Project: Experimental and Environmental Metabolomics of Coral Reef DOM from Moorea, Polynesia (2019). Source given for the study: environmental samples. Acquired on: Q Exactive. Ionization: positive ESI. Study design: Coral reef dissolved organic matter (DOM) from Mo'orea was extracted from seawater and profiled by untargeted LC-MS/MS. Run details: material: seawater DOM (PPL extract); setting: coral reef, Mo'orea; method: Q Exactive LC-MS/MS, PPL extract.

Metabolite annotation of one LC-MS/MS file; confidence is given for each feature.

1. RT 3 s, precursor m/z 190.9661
	129.0103	18
	139.0058	8
	146.9764	24 [C6H5Cl2+ (CO2 lost)]
	172.9557	100 [C7H3Cl2O+ (H2O lost)]
	190.9662	82 [precursor]
Interpretation: Likely formula C7H4Cl2O2 ([M+H]+, ion C7H5Cl2O2+). Likely class: Benzene and substituted derivatives. Confidence 0.99.
Candidates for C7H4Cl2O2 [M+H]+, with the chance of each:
  30% 2,4-Dichlorobenzoic acid, O=C(O)c1ccc(Cl)cc1Cl
  10% 2,6-dichlorobenzoic acid, O=C(O)c1c(Cl)cccc1Cl
  9% 2,5-dichlorobenzoic acid, O=C(O)c1cc(Cl)ccc1Cl
  5% 3,4-dichlorobenzoic acid, O=C(O)c1ccc(Cl)c(Cl)c1
  5% 2,3-dichlorobenzoic acid, O=C(O)c1cccc(Cl)c1Cl
  41% none of these

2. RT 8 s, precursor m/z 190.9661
	129.0102	18
	139.0058	8
	146.9763	23 [C6H5Cl2+ (CO2 lost)]
	172.9556	100 [C7H3Cl2O+ (H2O lost)]
	190.9662	83 [precursor]
Interpretation: Likely formula C7H4Cl2O2 ([M+H]+, ion C7H5Cl2O2+). Likely class: Benzene and substituted derivatives. Confidence 0.99.
Candidates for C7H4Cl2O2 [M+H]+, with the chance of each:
  30% 2,4-Dichlorobenzoic acid, O=C(O)c1ccc(Cl)cc1Cl
  10% 2,6-dichlorobenzoic acid, O=C(O)c1c(Cl)cccc1Cl
  9% 2,5-dichlorobenzoic acid, O=C(O)c1cc(Cl)ccc1Cl
  5% 3,4-dichlorobenzoic acid, O=C(O)c1ccc(Cl)c(Cl)c1
  5% 2,3-dichlorobenzoic acid, O=C(O)c1cccc(Cl)c1Cl
  41% none of these

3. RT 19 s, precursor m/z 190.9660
	129.0102	20
	139.0058	8
	146.9764	27 [C6H5Cl2+ (CO2 lost)]
	172.9556	100 [C7H3Cl2O+ (H2O lost)]
	190.9662	86 [precursor]
Interpretation: Likely formula C7H4Cl2O2 ([M+H]+, ion C7H5Cl2O2+). Confidence 0.99.
Candidates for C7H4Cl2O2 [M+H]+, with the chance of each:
  30% 2,4-Dichlorobenzoic acid, O=C(O)c1ccc(Cl)cc1Cl
  10% 2,6-dichlorobenzoic acid, O=C(O)c1c(Cl)cccc1Cl
  9% 2,5-dichlorobenzoic acid, O=C(O)c1cc(Cl)ccc1Cl
  5% 3,4-dichlorobenzoic acid, O=C(O)c1ccc(Cl)c(Cl)c1
  5% 2,3-dichlorobenzoic acid, O=C(O)c1cccc(Cl)c1Cl
  41% none of these

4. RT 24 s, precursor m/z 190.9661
	129.0102	19
	139.0059	8
	146.9764	24 [C6H5Cl2+ (CO2 lost)]
	172.9557	100 [C7H3Cl2O+ (H2O lost)]
	190.9662	81 [precursor]
Interpretation: Likely formula C7H4Cl2O2 ([M+H]+, ion C7H5Cl2O2+). Likely class: Benzene and substituted derivatives. Confidence 1.00.
Candidates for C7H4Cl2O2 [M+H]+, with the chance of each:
  30% 2,4-Dichlorobenzoic acid, O=C(O)c1ccc(Cl)cc1Cl
  10% 2,6-dichlorobenzoic acid, O=C(O)c1c(Cl)cccc1Cl
  9% 2,5-dichlorobenzoic acid, O=C(O)c1cc(Cl)ccc1Cl
  5% 3,4-dichlorobenzoic acid, O=C(O)c1ccc(Cl)c(Cl)c1
  5% 2,3-dichlorobenzoic acid, O=C(O)c1cccc(Cl)c1Cl
  41% none of these

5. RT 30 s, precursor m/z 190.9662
	101.9638	6
	111.0441	4
	116.9660	4
	129.0103	17
	129.9585	9
	139.0056	9
	139.9823	8
	145.1013	8
	146.9763	22 [C6H5Cl2+ (CO2 lost)]
	147.9693	5
	149.0962	5
	167.9763	7
	172.9556	100 [C7H3Cl2O+ (H2O lost)]
	190.9662	86 [precursor]
Interpretation: Likely formula C7H4Cl2O2 ([M+H]+, ion C7H5Cl2O2+). Likely class: Benzene and substituted derivatives. Confidence 0.97.
Candidates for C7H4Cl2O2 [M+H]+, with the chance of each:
  29% 2,4-Dichlorobenzoic acid, O=C(O)c1ccc(Cl)cc1Cl
  10% 2,6-dichlorobenzoic acid, O=C(O)c1c(Cl)cccc1Cl
  9% 2,5-dichlorobenzoic acid, O=C(O)c1cc(Cl)ccc1Cl
  5% 3,4-dichlorobenzoic acid, O=C(O)c1ccc(Cl)c(Cl)c1
  5% 2,3-dichlorobenzoic acid, O=C(O)c1cccc(Cl)c1Cl
  42% none of these

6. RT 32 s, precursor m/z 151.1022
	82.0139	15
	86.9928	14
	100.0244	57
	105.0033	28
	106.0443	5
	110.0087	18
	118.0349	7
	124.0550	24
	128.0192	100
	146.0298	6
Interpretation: Unknown.

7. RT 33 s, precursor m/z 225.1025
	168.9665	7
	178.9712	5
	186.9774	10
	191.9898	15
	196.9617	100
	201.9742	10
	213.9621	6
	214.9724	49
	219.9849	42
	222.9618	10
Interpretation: No annotation.

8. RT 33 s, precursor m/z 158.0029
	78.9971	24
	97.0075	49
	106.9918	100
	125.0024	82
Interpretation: No confident match or formula.

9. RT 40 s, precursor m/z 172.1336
	83.0856	14 [C6H11+ (C3H7NO2 lost)]
	90.0914	100 [C4H12NO+ (C5H6O lost)]
	114.0913	9 [C6H12NO+ (C3H6O lost)]
	154.1226	4 [C9H16NO+ (H2O lost)]
	172.1337	80 [precursor]
Interpretation: Ion formula C9H18NO2+; adduct and structure open. Confidence 1.00.

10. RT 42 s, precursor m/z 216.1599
	112.0758	24 [C6H10NO+ (C5H12O2 lost)]
	124.0760	7
	134.0981	7
	134.1174	7 [C6H16NO2+ (C5H6O lost)]
	142.0864	6 [C7H12NO2+ (C4H10O lost)]
	152.0702	6
	154.1227	70 [C9H16NO+ (C2H6O2 lost)]
	158.1176	6 [C8H16NO2+ (C3H6O lost)]
	170.0812	14
	181.0856	7
	192.9775	7
	198.0249	21
	198.0761	20
	216.1597	100 [precursor]
Interpretation: Ion formula C11H22NO3+; adduct and structure open. Confidence 1.00.

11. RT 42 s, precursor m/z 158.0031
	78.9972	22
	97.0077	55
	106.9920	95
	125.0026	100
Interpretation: Unknown.

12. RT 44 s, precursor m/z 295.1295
	110.0603	3 [C6H8NO+ (C8H11NO4 lost)]
	161.0960	4 [C11H13O+ (C3H6N2O4 lost)]
	231.1146	3
	232.0981	3
	233.1287	4 [C13H17N2O2+ (CH2O3 lost)]
	249.0870	4 [C12H13N2O4+ (C2H6O lost)]
	249.1250	8
	250.1089	3
	259.1078	4 [C14H15N2O3+ (2 H2O lost)]
	277.0829	7
	277.1187	27 [C14H17N2O4+ (H2O lost)]
	277.1532	5
	278.1047	9
	295.1305	100 [precursor]
Interpretation: Ion formula C14H19N2O5+; adduct and structure open. Confidence 1.00.

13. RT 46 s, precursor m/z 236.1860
	98.0965	20 [C6H12N+ (C5H14O4 lost)]
	114.0914	5 [C6H12NO+ (C5H14O3 lost)]
	116.1070	7 [C6H14NO+ (C5H12O3 lost)]
	138.1278	3 [C9H16N+ (C2H10O4 lost)]
	156.1385	36 [C9H18NO+ (C2H8O3 lost)]
	174.1490	69 [C9H20NO2+ (C2H6O2 lost)]
	218.1752	16 [C11H24NO3+ (H2O lost)]
	236.1854	100 [precursor]
Interpretation: Likely formula C11H25NO4 ([M+H]+, ion C11H26NO4+). Confidence 0.99.
Candidates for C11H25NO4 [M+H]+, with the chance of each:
  38% CC(O)CN(CC(C)O)CC(C)OCCO
  62% none of these

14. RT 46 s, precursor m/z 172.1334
	83.0857	7 [C6H11+ (C3H7NO2 lost)]
	90.0914	42 [C4H12NO+ (C5H6O lost)]
	96.0809	3 [C6H10N+ (C3H8O2 lost)]
	109.0650	3 [C7H9O+ (C2H9NO lost)]
	109.1013	12 [C8H13+ (CH5NO2 lost)]
	112.0756	4 [C6H10NO+ (C3H8O lost)]
	114.0914	10 [C6H12NO+ (C3H6O lost)]
	121.0077	9
	126.0551	3
	137.0599	6
	139.0183	10
	154.0862	3
	154.1227	7 [C9H16NO+ (H2O lost)]
	172.1333	100 [precursor]
Interpretation: Ion formula C9H18NO2+; adduct and structure open. Confidence 1.00.

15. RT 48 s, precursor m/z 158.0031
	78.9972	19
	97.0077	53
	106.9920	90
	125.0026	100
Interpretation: No confident match or formula.

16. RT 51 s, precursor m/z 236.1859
	81.0699	3 [C6H9+ (C5H17NO4 lost)]
	98.0965	18 [C6H12N+ (C5H14O4 lost)]
	114.0915	4 [C6H12NO+ (C5H14O3 lost)]
	116.1071	6 [C6H14NO+ (C5H12O3 lost)]
	138.1284	3 [C9H16N+ (C2H10O4 lost)]
	156.1385	34 [C9H18NO+ (C2H8O3 lost)]
	159.0652	4
	174.1490	68 [C9H20NO2+ (C2H6O2 lost)]
	212.9421	3
	218.1755	16 [C11H24NO3+ (H2O lost)]
	236.1856	100 [precursor]
Interpretation: Likely formula C11H25NO4 ([M+H]+, ion C11H26NO4+). Confidence 0.98.
Candidates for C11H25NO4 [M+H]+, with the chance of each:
  38% CC(O)CN(CC(C)O)CC(C)OCCO
  62% none of these

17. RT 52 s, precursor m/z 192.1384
	100.0757	7 [C5H10NO+ (C7H8 lost)]
	119.0492	100 [C8H7O+ (C4H11N lost)]
	192.1384	87 [precursor]
Interpretation: Ion formula C12H18NO+; adduct and structure open. Likely class: Benzene and substituted derivatives. Confidence 1.00.

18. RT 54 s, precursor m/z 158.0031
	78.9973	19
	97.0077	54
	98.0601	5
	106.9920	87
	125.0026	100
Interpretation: Unknown.

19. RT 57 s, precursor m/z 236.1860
	98.0965	20 [C6H12N+ (C5H14O4 lost)]
	114.0914	4 [C6H12NO+ (C5H14O3 lost)]
	116.1070	7 [C6H14NO+ (C5H12O3 lost)]
	138.1277	3 [C9H16N+ (C2H10O4 lost)]
	156.1384	34 [C9H18NO+ (C2H8O3 lost)]
	174.1490	73 [C9H20NO2+ (C2H6O2 lost)]
	218.1753	16 [C11H24NO3+ (H2O lost)]
	236.1857	100 [precursor]
Interpretation: Likely formula C11H25NO4 ([M+H]+, ion C11H26NO4+). Confidence 0.99.
Candidates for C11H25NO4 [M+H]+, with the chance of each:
  38% CC(O)CN(CC(C)O)CC(C)OCCO
  62% none of these

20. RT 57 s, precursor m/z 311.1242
	136.0756	9 [C8H10NO+ (C6H9NO5 lost)]
	231.1129	3 [C13H15N2O2+ (CH4O4 lost)]
	247.1077	6 [C13H15N2O3+ (CH2O2 + H2O lost)]
	249.1240	5 [C13H17N2O3+ (CH2O3 lost)]
	251.1031	4 [C12H15N2O4+ (C2H4O2 lost)]
	265.1185	7 [C13H17N2O4+ (CH2O2 lost)]
	266.1054	3
	275.1021	7 [C14H15N2O4+ (2 H2O lost)]
	293.0779	5
	293.1137	31 [C14H17N2O5+ (H2O lost)]
	293.1494	5
	294.1019	8
	294.1411	4
	311.1253	100 [precursor]
Interpretation: Likely formula C14H18N2O6 ([M+H]+, ion C14H19N2O6+). Confidence 0.85.
